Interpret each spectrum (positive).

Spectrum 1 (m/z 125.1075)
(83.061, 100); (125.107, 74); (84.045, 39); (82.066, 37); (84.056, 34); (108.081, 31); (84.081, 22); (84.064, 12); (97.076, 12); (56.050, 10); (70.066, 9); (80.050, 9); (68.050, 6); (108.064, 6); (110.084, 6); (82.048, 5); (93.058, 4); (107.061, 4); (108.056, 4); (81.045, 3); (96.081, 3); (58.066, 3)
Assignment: Ion formula C7H13N2+; adduct and structure open. Retention time: 10.1 min.
Peak formulas, by exact mass: 56.050 = C3H6N+ (loss of C4H7N); 68.050 = C4H6N+ (loss of C3H7N); 70.066 = C4H8N+ (loss of C3H5N); 80.050 = C5H6N+ (loss of C2H7N); 82.066 = C5H8N+ (loss of C2H5N); 83.061 = C4H7N2+ (loss of C3H6); 84.081 = C5H10N+ (loss of C2H3N); 97.076 = C5H9N2+ (loss of C2H4); 108.081 = C7H10N+ (loss of NH3); 125.107 = C7H13N2+ precursor

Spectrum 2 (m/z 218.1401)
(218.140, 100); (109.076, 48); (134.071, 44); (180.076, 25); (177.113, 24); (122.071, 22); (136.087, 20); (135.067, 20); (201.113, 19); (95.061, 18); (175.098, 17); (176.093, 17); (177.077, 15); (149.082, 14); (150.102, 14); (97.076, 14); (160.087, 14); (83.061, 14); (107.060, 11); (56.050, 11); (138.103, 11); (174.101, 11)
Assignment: Ion formula C11H16N5+; adduct and structure open. Retention time: 10.1 min.
Peak formulas, by exact mass: 56.050 = C3H6N+; 83.061 = C4H7N2+; 95.061 = C5H7N2+; 97.076 = C5H9N2+; 107.060 = C6H7N2+; 109.076 = C6H9N2+; 122.071 = C6H8N3+ (loss of C5H8N2); 134.071 = C7H8N3+ (loss of C4H8N2); 135.067 = C6H7N4+ (loss of C5H9N); 136.087 = C7H10N3+ (loss of C4H6N2); 138.103 = C7H12N3+ (loss of C4H4N2); 149.082 = C7H9N4+ (loss of C4H7N); 160.087 = C9H10N3+ (loss of C2H6N2); 175.098 = C9H11N4+ (loss of C2H5N); 176.093 = C8H10N5+ (loss of C3H6); 201.113 = C11H13N4+ (loss of NH3); 218.140 = C11H16N5+ precursor

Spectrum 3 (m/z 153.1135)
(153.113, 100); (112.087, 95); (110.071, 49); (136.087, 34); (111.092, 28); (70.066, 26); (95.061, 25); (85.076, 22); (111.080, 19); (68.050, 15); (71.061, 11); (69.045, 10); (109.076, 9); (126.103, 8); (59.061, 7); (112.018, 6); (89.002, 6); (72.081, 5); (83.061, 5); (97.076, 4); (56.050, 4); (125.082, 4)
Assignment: Ion formula C7H13N4+; adduct and structure open. Retention time: 10.1 min.
Peak formulas, by exact mass: 59.061 = C2H7N2+ (loss of C5H6N2); 68.050 = C4H6N+ (loss of C3H7N3); 69.045 = C3H5N2+ (loss of C4H8N2); 70.066 = C4H8N+ (loss of C3H5N3); 71.061 = C3H7N2+ (loss of C4H6N2); 72.081 = C4H10N+ (loss of C3H3N3); 83.061 = C4H7N2+ (loss of C3H6N2); 85.076 = C4H9N2+ (loss of C3H4N2); 95.061 = C5H7N2+ (loss of C2H6N2); 97.076 = C5H9N2+ (loss of C2H4N2); 109.076 = C6H9N2+ (loss of CH4N2); 110.071 = C5H8N3+ (loss of C2H5N); 111.092 = C6H11N2+ (loss of CH2N2); 112.087 = C5H10N3+ (loss of C2H3N); 126.103 = C6H12N3+ (loss of HCN); 136.087 = C7H10N3+ (loss of NH3); 153.113 = C7H13N4+ precursor

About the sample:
MS platform: Q Exactive Plus
Preparation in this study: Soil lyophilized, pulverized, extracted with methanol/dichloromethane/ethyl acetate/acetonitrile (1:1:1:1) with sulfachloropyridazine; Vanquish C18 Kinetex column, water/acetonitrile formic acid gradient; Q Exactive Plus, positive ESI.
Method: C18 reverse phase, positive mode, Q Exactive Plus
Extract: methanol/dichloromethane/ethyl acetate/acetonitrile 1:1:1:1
Setting: city: Norman
State: OK
Material: backyard soil
Data set: Universtiy of Oklahoma USA soils 2019
Keywords: soil, citizen science
